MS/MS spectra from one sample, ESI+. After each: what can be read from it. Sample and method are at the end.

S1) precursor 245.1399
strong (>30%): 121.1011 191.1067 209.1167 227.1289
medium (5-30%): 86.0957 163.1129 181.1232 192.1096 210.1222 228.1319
Assigned ions: 227.1289 C12H19O4+, 209.1167 C12H17O3+, 121.1011 C9H13+. Likely formula C12H20O5 ([M+H]+, ion C12H21O5+). tR 155 s.

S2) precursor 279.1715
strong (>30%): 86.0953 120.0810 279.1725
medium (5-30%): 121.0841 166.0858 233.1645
Level 3: C15H22N2O3 | [M+H]+ | H-Leu-Phe-OH or isomer | CC(C)CC(N)C(=O)NC(Cc1ccccc1)C(=O)O Could also be H-Phe-Leu-OH (CC(C)CC(NC(=O)C(N)Cc1ccccc1)C(=O)O). (Organic acids and derivatives / Carboxylic acids and derivatives). tR 156 s.

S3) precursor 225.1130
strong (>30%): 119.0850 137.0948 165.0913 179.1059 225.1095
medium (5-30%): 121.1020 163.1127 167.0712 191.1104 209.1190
Assigned ions: 179.1059 C11H15O2+, 165.0913 C10H13O2+, 119.0850 C9H11+. Formula only (level 4): ion C12H17O4+; adduct uncertain. tR 160 s.

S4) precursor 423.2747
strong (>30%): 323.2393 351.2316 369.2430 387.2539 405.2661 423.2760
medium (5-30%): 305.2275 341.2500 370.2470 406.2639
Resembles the [M+H]+ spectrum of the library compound (CCC(CO)OC(=O)CCC(C)C1CCC2C3C(=O)CC4CC(O)CCC4(C)C3CC(=O)C12C, m/z 477.3211); the precursor differs by -C4H6. So [M+H]+ of C24H38O6. Treat the relationship as a lead only. tR 239 s.

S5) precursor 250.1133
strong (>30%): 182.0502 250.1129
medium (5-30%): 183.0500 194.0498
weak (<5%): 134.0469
Likely formula C11H15N5S ([M+H]+, ion C11H16N5S+). Likely class: Imidazopyrimidines. tR 268 s.
Ranked candidates for C11H15N5S [M+H]+: N-(3-methylbut-2-enyl)-2-methylsulfanyl-7H-purin-6-amine, CSc1nc(NCC=C(C)C)c2[nH]cnc2n1, p=0.34; none of these, p=0.66

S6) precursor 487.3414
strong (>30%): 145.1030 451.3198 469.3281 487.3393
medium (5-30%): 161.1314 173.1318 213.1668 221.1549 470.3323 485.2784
Ion formula C30H47O5+; adduct and structure open. Likely class: Steroids and steroid derivatives. tR 296 s.

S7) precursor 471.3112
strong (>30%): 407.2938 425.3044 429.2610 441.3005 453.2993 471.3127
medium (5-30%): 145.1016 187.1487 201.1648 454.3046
Peaks explained: 453.2993 C29H41O4+, 429.2610 C26H37O5+, 425.3044 C28H41O3+, 407.2938 C28H39O2+. Ion formula C29H43O5+; adduct and structure open. tR 308 s.

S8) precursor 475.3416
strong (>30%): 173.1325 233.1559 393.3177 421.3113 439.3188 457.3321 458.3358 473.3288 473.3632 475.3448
Likely formula C29H46O5 ([M+H]+, ion C29H47O5+). tR 341 s.

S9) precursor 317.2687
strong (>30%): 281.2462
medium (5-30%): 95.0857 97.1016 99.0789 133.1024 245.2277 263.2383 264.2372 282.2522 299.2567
Assigned ions: 299.2567 C18H35O3+, 281.2462 C18H33O2+, 263.2383 C18H31O+, 133.1024 C10H13+, 97.1016 C7H13+, 95.0857 C7H11+. Likely formula C18H36O4 ([M+H]+, ion C18H37O4+). Likely class: Fatty Acyls. tR 351 s.
Ranked candidates for C18H36O4 [M+H]+: 9,10-Dihydroxystearic acid, CCCCCCCCC(O)C(O)CCCCCCCC(=O)O, p=0.11; 10,13-dihydroxyoctadecanoic acid, CCCCCC(O)CCC(O)CCCCCCCCC(=O)O, p=0.08; 8,11-dihydroxyoctadecanoic acid, CCCCCCCC(O)CCC(O)CCCCCCC(=O)O, p=0.06; 10,12-dihydroxyoctadecanoic acid, CCCCCCC(O)CC(O)CCCCCCCCC(=O)O, p=0.06; 9,12-dihydroxy stearic acid, CCCCCCC(O)CCC(O)CCCCCCCC(=O)O, p=0.05; none of these, p=0.64

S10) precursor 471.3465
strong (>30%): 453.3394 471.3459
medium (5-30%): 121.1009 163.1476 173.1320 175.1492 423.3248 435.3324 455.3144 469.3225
Peaks explained: 455.3144 C29H43O4+, 453.3394 C30H45O3+, 423.3248 C29H43O2+, 175.1492 C13H19+. Ion formula C30H47O4+; adduct and structure open. tR 355 s.

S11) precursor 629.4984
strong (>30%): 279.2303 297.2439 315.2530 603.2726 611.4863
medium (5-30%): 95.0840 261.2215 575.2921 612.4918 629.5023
Ion formula C36H69O8+; adduct and structure open. tR 369 s.

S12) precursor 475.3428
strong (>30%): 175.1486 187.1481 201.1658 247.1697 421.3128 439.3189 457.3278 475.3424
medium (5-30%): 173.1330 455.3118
Main product ions: 457.3278 C29H45O4+, 175.1486 C13H19+. Likely formula C29H46O5 ([M+H]+, ion C29H47O5+). tR 370 s.

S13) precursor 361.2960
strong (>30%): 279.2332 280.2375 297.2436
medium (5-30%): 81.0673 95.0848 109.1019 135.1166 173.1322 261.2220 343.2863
Fragment formulas: 297.2436 C18H33O3+, 279.2332 C18H31O2+. Likely formula C20H40O5 ([M+H]+, ion C20H41O5+). Likely class: Fatty Acyls. tR 373 s.
Ranked candidates for C20H40O5 [M+H]+: 12-ethoxy-9,13-dihydroxyoctadecanoic acid, CCCCCC(O)C(CCC(O)CCCCCCCC(=O)O)OCC, p=0.13; ethyl 9,10,18-trihydroxyoctadecanoate, CCOC(=O)CCCCCCCC(O)C(O)CCCCCCCCO, p=0.11; ethyl 9,10,12-trihydroxyoctadecanoate, CCCCCCC(O)CC(O)C(O)CCCCCCCC(=O)OCC, p=0.05; CCOC(CCCCCCCC(=O)O)C(O)CCCCCCCCO (in silico), p=0.05; none of these, p=0.66

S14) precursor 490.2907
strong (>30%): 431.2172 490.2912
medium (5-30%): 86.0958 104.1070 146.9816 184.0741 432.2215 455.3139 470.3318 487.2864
Peaks explained: 431.2172 C19H37NaO7P+, 146.9816 C2H5NaO4P+, 104.1070 C5H14NO+, 86.0958 C5H12N+. [M+Na]+ of C22H46NO7P. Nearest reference: LPC 14:0; the fit is partial. Compound class: lysophosphatidylcholine. tR 399 s.

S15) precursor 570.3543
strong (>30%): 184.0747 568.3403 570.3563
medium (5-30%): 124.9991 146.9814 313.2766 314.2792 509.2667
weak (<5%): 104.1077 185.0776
Likely formula C30H52NO7P ([M+H]+, ion C30H53NO7P+). Likely class: Glycerophospholipids. tR 445 s.

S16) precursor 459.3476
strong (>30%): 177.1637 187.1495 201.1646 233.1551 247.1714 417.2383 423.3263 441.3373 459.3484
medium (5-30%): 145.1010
Ion formula C29H47O4+; adduct and structure open. Likely class: Prenol lipids. tR 461 s.

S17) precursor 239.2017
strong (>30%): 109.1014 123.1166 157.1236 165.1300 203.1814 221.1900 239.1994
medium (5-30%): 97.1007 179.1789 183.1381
Peaks explained: 221.1900 C15H25O+, 183.1381 C11H19O2+, 179.1789 C13H23+, 157.1236 C9H17O2+, 123.1166 C9H15+, 109.1014 C8H13+. Likely formula C15H26O2 ([M+H]+, ion C15H27O2+). tR 487 s.

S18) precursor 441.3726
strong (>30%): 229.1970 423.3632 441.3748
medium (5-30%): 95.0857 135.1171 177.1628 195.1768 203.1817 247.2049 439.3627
Ion formula C30H49O2+; adduct and structure open. tR 497 s.

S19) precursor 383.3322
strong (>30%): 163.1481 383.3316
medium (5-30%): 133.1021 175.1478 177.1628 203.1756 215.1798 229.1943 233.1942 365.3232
Assigned ions: 365.3232 C27H41+, 229.1943 C17H25+, 215.1798 C16H23+, 177.1628 C13H21+, 175.1478 C13H19+, 163.1481 C12H19+. Ion formula C27H43O+; adduct and structure open. tR 510 s.

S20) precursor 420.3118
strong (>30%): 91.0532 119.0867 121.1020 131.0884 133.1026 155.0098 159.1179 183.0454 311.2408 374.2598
Ion formula C25H42NO4+; adduct and structure open. tR 543 s.

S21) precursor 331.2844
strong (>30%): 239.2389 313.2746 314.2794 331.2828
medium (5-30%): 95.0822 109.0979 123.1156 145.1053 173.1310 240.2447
Main product ions: 313.2746 C19H37O3+, 239.2389 C16H31O+, 123.1156 C9H15+. Ion formula C19H39O4+; adduct and structure open. tR 563 s.

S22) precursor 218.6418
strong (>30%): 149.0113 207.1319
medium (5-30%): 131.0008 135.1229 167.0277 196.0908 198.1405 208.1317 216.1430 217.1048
No confident match or formula. tR 593 s.

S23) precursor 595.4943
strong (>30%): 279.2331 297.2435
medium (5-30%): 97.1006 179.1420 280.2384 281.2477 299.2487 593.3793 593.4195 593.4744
Peaks explained: 297.2435 C18H33O3+, 279.2331 C18H31O2+, 179.1420 C12H19O+, 97.1006 C7H13+. Ion formula C36H67O6+; adduct and structure open. tR 640 s.

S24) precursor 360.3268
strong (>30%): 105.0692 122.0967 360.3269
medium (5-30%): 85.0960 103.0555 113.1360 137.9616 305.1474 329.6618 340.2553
Likely formula C24H41NO ([M+H]+, ion C24H42NO+). tR 663 s.
Ranked candidates for C24H41NO [M+H]+: C16 0 N-Acyl 2-phenylethylamine, CCCCCCCCCCCCCCCC(=O)NCCc1ccccc1, p=0.14; N-[(4-methylphenyl)methyl]hexadecanamide, CCCCCCCCCCCCCCCC(=O)NCc1ccc(C)cc1, p=0.03; none of these, p=0.83

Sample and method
Source: Mus musculus
Mass spectrometer: maXis
Preparation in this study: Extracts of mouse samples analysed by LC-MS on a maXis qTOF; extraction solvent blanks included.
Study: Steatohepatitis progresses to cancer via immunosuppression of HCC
Tags: HCC, NAFLD, NASH
Accession: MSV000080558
